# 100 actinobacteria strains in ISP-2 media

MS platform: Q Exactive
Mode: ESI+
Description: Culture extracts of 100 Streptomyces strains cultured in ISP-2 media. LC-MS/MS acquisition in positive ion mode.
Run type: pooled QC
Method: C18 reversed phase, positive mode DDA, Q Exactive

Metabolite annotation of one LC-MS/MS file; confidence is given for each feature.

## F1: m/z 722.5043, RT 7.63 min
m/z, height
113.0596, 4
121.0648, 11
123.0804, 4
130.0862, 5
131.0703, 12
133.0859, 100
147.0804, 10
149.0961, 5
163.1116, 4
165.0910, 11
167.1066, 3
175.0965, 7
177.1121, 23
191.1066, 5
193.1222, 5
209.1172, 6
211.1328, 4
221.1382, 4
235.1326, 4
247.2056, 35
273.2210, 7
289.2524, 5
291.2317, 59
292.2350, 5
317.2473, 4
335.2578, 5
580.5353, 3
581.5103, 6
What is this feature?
Ion formula C37H72NO12+; adduct and structure open. (p = 0.99).
Annotated peaks: m/z 335.2578 C21H35O3+; m/z 291.2317 C19H31O2+; m/z 289.2524 C20H33O+; m/z 273.2210 C19H29O+; m/z 247.2056 C17H27O+; m/z 235.1326 C14H19O3+; m/z 209.1172 C12H17O3+; m/z 193.1222 C12H17O2+; m/z 191.1066 C12H15O2+; m/z 177.1121 C8H17O4+; m/z 175.0965 C8H15O4+; m/z 165.0910 C10H13O2+; m/z 163.1116 C11H15O+; m/z 149.0961 C10H13O+; m/z 147.0804 C10H11O+; m/z 133.0859 C6H13O3+; m/z 131.0703 C6H11O3+; m/z 123.0804 C8H11O+; m/z 121.0648 C8H9O+

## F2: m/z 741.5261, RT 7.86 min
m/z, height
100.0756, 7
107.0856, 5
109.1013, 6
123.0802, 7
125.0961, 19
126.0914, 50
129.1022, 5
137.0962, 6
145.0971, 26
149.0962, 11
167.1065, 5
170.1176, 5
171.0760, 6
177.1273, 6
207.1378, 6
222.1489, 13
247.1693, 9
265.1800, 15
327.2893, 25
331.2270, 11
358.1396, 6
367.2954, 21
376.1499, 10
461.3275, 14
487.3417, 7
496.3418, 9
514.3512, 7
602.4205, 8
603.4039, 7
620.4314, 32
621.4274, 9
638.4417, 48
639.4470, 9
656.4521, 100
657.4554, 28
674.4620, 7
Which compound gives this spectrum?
Likely formula C40H69NO10 ([M+NH4]+, ion C40H73N2O10+). (p = 0.98).
Candidates for C40H69NO10 [M+NH4]+, with the chance of each: COC1CC(CC2CCC(C)C(C(C)C(N)=O)O2)OC2(OC(C)(C3CCC(C)(C4OC(C5OC(O)(CO)C(C)CC5C)CC4C)O3)CC2C)C1C (in silico) (0.13); COC1CC(CC(O)CCC(C)C=C(C)C(N)=O)OC2(OC(C)(C3CCC(C)(C4OC(C5OC(O)(CO)C(C)CC5C)CC4C)O3)CC2C)C1C (in silico) (0.03); something else (0.84)
Annotated peaks: m/z 674.4620 C39H64NO8+ loss of CH9NO2; m/z 656.4521 C39H62NO7+ loss of CH11NO3; m/z 638.4417 C39H60NO6+; m/z 461.3275 C28H45O5+; m/z 367.2954 C21H39N2O3+; m/z 331.2270 C21H31O3+; m/z 327.2893 C20H39O3+; m/z 265.1800 C16H25O3+; m/z 247.1693 C16H23O2+; m/z 222.1489 C13H20NO2+; m/z 207.1378 C13H19O2+; m/z 177.1273 C12H17O+; m/z 171.0760 C7H11N2O3+; m/z 170.1176 C9H16NO2+; m/z 167.1065 C10H15O2+; m/z 149.0962 C10H13O+; m/z 145.0971 C6H13N2O2+; m/z 137.0962 C9H13O+; m/z 129.1022 C6H13N2O+; m/z 126.0914 C7H12NO+; m/z 125.0961 C8H13O+; m/z 123.0802 C8H11O+; m/z 109.1013 C8H13+; m/z 107.0856 C8H11+; m/z 100.0756 C5H10NO+

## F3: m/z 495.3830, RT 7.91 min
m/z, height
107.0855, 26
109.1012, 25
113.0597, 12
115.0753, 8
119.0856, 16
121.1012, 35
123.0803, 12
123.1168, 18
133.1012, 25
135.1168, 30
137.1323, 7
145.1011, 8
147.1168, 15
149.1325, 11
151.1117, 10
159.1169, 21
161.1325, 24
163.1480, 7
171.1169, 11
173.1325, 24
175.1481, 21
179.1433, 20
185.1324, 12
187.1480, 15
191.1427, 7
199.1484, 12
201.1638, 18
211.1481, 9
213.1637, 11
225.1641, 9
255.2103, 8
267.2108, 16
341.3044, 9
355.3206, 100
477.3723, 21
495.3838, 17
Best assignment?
Ion formula C33H51O3+; adduct and structure open. (p = 0.99).
Annotated peaks: m/z 495.3838 C33H51O3+ precursor; m/z 477.3723 C33H49O2+ loss of H2O; m/z 355.3206 C22H43O3+; m/z 341.3044 C21H41O3+; m/z 267.2108 C20H27+; m/z 255.2103 C19H27+; m/z 225.1641 C17H21+; m/z 213.1637 C16H21+; m/z 211.1481 C16H19+; m/z 201.1638 C15H21+; m/z 199.1484 C15H19+; m/z 191.1427 C13H19O+; m/z 187.1480 C14H19+; m/z 185.1324 C14H17+; m/z 179.1433 C12H19O+; m/z 175.1481 C13H19+; m/z 173.1325 C13H17+; m/z 171.1169 C13H15+; m/z 163.1480 C12H19+; m/z 161.1325 C12H17+; m/z 159.1169 C12H15+; m/z 151.1117 C10H15O+; m/z 149.1325 C11H17+; m/z 147.1168 C11H15+; m/z 145.1011 C11H13+; m/z 137.1323 C10H17+; m/z 135.1168 C10H15+; m/z 133.1012 C10H13+; m/z 123.1168 C9H15+; m/z 123.0803 C8H11O+; m/z 121.1012 C9H13+; m/z 119.0856 C9H11+; m/z 115.0753 C6H11O2+; m/z 113.0597 C6H9O2+; m/z 109.1012 C8H13+; m/z 107.0855 C8H11+

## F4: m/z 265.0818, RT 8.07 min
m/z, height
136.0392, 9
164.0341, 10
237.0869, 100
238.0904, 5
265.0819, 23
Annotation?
Ion formula C12H13N2O5+; adduct and structure open. (p = 0.99).
Annotated peaks: m/z 265.0819 C12H13N2O5+ precursor; m/z 237.0869 C11H13N2O4+ loss of CO; m/z 164.0341 C8H6NO3+; m/z 136.0392 C7H6NO2+

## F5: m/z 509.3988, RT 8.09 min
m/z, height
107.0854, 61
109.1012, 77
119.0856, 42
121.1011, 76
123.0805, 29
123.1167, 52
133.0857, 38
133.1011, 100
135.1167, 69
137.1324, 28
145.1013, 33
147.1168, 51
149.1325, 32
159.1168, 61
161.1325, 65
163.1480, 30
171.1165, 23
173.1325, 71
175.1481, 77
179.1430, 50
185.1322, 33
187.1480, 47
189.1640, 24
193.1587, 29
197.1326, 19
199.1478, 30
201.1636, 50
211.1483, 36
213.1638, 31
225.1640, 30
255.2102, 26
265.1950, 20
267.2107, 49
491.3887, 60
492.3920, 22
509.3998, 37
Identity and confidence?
Ion formula C34H53O3+; adduct and structure open. (p = 0.99).
Annotated peaks: m/z 509.3998 C34H53O3+ precursor; m/z 491.3887 C34H51O2+ loss of H2O; m/z 267.2107 C20H27+; m/z 265.1950 C20H25+; m/z 255.2102 C19H27+; m/z 225.1640 C17H21+; m/z 213.1638 C16H21+; m/z 211.1483 C16H19+; m/z 201.1636 C15H21+; m/z 199.1478 C15H19+; m/z 197.1326 C15H17+; m/z 193.1587 C13H21O+; m/z 189.1640 C14H21+; m/z 187.1480 C14H19+; m/z 185.1322 C14H17+; m/z 179.1430 C12H19O+; m/z 175.1481 C13H19+; m/z 173.1325 C13H17+; m/z 171.1165 C13H15+; m/z 163.1480 C12H19+; m/z 161.1325 C12H17+; m/z 159.1168 C12H15+; m/z 149.1325 C11H17+; m/z 147.1168 C11H15+; m/z 145.1013 C11H13+; m/z 137.1324 C10H17+; m/z 135.1167 C10H15+; m/z 133.1011 C10H13+; m/z 123.1167 C9H15+; m/z 123.0805 C8H11O+; m/z 121.1011 C9H13+; m/z 119.0856 C9H11+; m/z 109.1012 C8H13+; m/z 107.0854 C8H11+

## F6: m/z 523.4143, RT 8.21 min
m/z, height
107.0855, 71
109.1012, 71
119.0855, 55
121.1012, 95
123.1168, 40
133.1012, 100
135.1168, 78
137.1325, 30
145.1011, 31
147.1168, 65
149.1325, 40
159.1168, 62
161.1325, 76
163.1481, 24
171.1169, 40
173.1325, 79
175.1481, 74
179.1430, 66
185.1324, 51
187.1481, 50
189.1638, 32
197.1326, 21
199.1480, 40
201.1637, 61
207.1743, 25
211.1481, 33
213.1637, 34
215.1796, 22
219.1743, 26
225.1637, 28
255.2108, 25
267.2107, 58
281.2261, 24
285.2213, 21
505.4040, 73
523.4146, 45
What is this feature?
Ion formula C35H55O3+; adduct and structure open. (p = 0.98).
Annotated peaks: m/z 523.4146 C35H55O3+ precursor; m/z 505.4040 C35H53O2+ loss of H2O; m/z 285.2213 C20H29O+; m/z 281.2261 C21H29+; m/z 267.2107 C20H27+; m/z 255.2108 C19H27+; m/z 225.1637 C17H21+; m/z 219.1743 C15H23O+; m/z 215.1796 C16H23+; m/z 213.1637 C16H21+; m/z 211.1481 C16H19+; m/z 207.1743 C14H23O+; m/z 201.1637 C15H21+; m/z 199.1480 C15H19+; m/z 197.1326 C15H17+; m/z 189.1638 C14H21+; m/z 187.1481 C14H19+; m/z 185.1324 C14H17+; m/z 179.1430 C12H19O+; m/z 175.1481 C13H19+; m/z 173.1325 C13H17+; m/z 171.1169 C13H15+; m/z 163.1481 C12H19+; m/z 161.1325 C12H17+; m/z 159.1168 C12H15+; m/z 149.1325 C11H17+; m/z 147.1168 C11H15+; m/z 145.1011 C11H13+; m/z 137.1325 C10H17+; m/z 135.1168 C10H15+; m/z 133.1012 C10H13+; m/z 123.1168 C9H15+; m/z 121.1012 C9H13+; m/z 119.0855 C9H11+; m/z 109.1012 C8H13+; m/z 107.0855 C8H11+

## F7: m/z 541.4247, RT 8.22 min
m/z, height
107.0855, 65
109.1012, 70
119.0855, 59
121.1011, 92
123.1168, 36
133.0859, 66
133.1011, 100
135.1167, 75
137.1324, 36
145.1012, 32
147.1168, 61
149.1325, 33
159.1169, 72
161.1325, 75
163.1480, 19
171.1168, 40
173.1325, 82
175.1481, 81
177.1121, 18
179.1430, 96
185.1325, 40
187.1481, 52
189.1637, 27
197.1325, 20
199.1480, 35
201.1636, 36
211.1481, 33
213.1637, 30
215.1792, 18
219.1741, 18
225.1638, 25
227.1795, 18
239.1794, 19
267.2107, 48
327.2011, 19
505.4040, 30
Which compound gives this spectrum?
Ion formula probably C35H57O4+. (p = 0.63).
Annotated peaks: m/z 505.4040 C35H53O2+ loss of 2 H2O; m/z 267.2107 C20H27+; m/z 239.1794 C18H23+; m/z 227.1795 C17H23+; m/z 225.1638 C17H21+; m/z 219.1741 C15H23O+; m/z 215.1792 C16H23+; m/z 213.1637 C16H21+; m/z 211.1481 C16H19+; m/z 201.1636 C15H21+; m/z 199.1480 C15H19+; m/z 197.1325 C15H17+; m/z 189.1637 C14H21+; m/z 187.1481 C14H19+; m/z 185.1325 C14H17+; m/z 179.1430 C12H19O+; m/z 175.1481 C13H19+; m/z 173.1325 C13H17+; m/z 171.1168 C13H15+; m/z 163.1480 C12H19+; m/z 161.1325 C12H17+; m/z 159.1169 C12H15+; m/z 149.1325 C11H17+; m/z 147.1168 C11H15+; m/z 145.1012 C11H13+; m/z 137.1324 C10H17+; m/z 135.1167 C10H15+; m/z 133.1011 C10H13+; m/z 123.1168 C9H15+; m/z 121.1011 C9H13+; m/z 119.0855 C9H11+; m/z 109.1012 C8H13+; m/z 107.0855 C8H11+

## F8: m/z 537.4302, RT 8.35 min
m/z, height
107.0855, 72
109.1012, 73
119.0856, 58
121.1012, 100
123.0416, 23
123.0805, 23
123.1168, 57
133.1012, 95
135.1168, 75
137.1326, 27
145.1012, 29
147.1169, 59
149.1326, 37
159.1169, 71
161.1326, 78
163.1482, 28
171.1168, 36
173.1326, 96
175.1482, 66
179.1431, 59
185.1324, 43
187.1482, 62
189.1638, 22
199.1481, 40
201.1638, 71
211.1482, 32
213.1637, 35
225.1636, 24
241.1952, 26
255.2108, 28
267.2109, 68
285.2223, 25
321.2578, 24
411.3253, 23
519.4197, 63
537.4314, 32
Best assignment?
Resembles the [M+H]+ spectrum of Dehydroeburicoic acid (C=C(CCC(C(=O)O)C1CCC2(C)C3=CCC4C(C)(CCC(O)C4(C)C)C3=CCC12C)C(C)C, m/z 469.3676); the precursor differs by +C5H8. That gives C36H56O3 ([M+H]+). The formula is firmer than the structure.
Annotated peaks: m/z 537.4314 C36H57O3+ precursor; m/z 519.4197 C36H55O2+ loss of H2O; m/z 321.2578 C24H33+; m/z 267.2109 C20H27+; m/z 255.2108 C19H27+; m/z 241.1952 C18H25+; m/z 225.1636 C17H21+; m/z 213.1637 C16H21+; m/z 211.1482 C16H19+; m/z 201.1638 C15H21+; m/z 199.1481 C15H19+; m/z 189.1638 C14H21+; m/z 187.1482 C14H19+; m/z 185.1324 C14H17+; m/z 175.1482 C13H19+; m/z 173.1326 C13H17+; m/z 171.1168 C13H15+; m/z 163.1482 C12H19+; m/z 161.1326 C12H17+; m/z 159.1169 C12H15+; m/z 149.1326 C11H17+; m/z 147.1169 C11H15+; m/z 145.1012 C11H13+; m/z 137.1326 C10H17+; m/z 135.1168 C10H15+; m/z 133.1012 C10H13+; m/z 123.1168 C9H15+; m/z 121.1012 C9H13+; m/z 119.0856 C9H11+; m/z 109.1012 C8H13+; m/z 107.0855 C8H11+

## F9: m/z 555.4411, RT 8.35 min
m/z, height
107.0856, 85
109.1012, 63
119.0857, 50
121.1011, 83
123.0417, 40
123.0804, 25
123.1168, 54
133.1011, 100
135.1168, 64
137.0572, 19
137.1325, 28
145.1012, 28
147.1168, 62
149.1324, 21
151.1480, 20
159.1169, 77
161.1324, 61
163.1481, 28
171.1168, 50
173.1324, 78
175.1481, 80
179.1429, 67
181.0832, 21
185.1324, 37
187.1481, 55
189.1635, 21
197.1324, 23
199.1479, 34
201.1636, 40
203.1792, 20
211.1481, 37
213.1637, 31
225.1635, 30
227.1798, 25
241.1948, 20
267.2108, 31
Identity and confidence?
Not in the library, but it fragments like Machaerogenin (CC1(CO)CC2C3=CCC4C5(C)CCC(O)C(C)(C)C5CCC4(C)C3(C)CCC23CC1OC3=O) offset by +84.0939 = +C6H12. That gives C36H58O4 ([M+H]+). The formula is firmer than the structure.
Annotated peaks: m/z 267.2108 C20H27+; m/z 241.1948 C18H25+; m/z 227.1798 C17H23+; m/z 213.1637 C16H21+; m/z 211.1481 C16H19+; m/z 203.1792 C15H23+; m/z 201.1636 C15H21+; m/z 199.1479 C15H19+; m/z 197.1324 C15H17+; m/z 189.1635 C14H21+; m/z 187.1481 C14H19+; m/z 185.1324 C14H17+; m/z 175.1481 C13H19+; m/z 173.1324 C13H17+; m/z 171.1168 C13H15+; m/z 163.1481 C12H19+; m/z 161.1324 C12H17+; m/z 159.1169 C12H15+; m/z 149.1324 C11H17+; m/z 147.1168 C11H15+; m/z 145.1012 C11H13+; m/z 135.1168 C10H15+; m/z 133.1011 C10H13+; m/z 123.1168 C9H15+; m/z 121.1011 C9H13+; m/z 119.0857 C9H11+; m/z 109.1012 C8H13+; m/z 107.0856 C8H11+

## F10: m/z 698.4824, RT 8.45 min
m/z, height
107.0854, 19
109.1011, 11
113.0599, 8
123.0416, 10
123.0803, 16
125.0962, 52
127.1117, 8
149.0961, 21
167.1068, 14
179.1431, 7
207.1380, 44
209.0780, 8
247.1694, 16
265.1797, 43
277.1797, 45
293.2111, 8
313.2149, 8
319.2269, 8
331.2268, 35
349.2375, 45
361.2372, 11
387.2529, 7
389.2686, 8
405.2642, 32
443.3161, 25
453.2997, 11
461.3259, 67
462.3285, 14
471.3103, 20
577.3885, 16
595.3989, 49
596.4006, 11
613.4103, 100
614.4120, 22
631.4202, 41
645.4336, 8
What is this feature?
Likely formula C38H64O10 ([M+NH4]+, ion C38H68NO10+). (p = 0.98).
Annotated peaks: m/z 645.4336 C38H61O8+ loss of 2 H2O + NH3; m/z 631.4202 C37H59O8+ loss of CH9NO2; m/z 613.4103 C37H57O7+ loss of CH11NO3; m/z 595.3989 C37H55O6+; m/z 461.3259 C28H45O5+; m/z 405.2642 C24H37O5+; m/z 389.2686 C24H37O4+; m/z 361.2372 C22H33O4+; m/z 349.2375 C21H33O4+; m/z 331.2268 C21H31O3+; m/z 319.2269 C20H31O3+; m/z 313.2149 C21H29O2+; m/z 293.2111 C18H29O3+; m/z 277.1797 C17H25O3+; m/z 265.1797 C16H25O3+; m/z 247.1694 C16H23O2+; m/z 207.1380 C13H19O2+; m/z 179.1431 C12H19O+; m/z 167.1068 C10H15O2+; m/z 149.0961 C10H13O+; m/z 127.1117 C8H15O+; m/z 125.0962 C8H13O+; m/z 123.0803 C8H11O+; m/z 113.0599 C6H9O2+; m/z 109.1011 C8H13+; m/z 107.0854 C8H11+
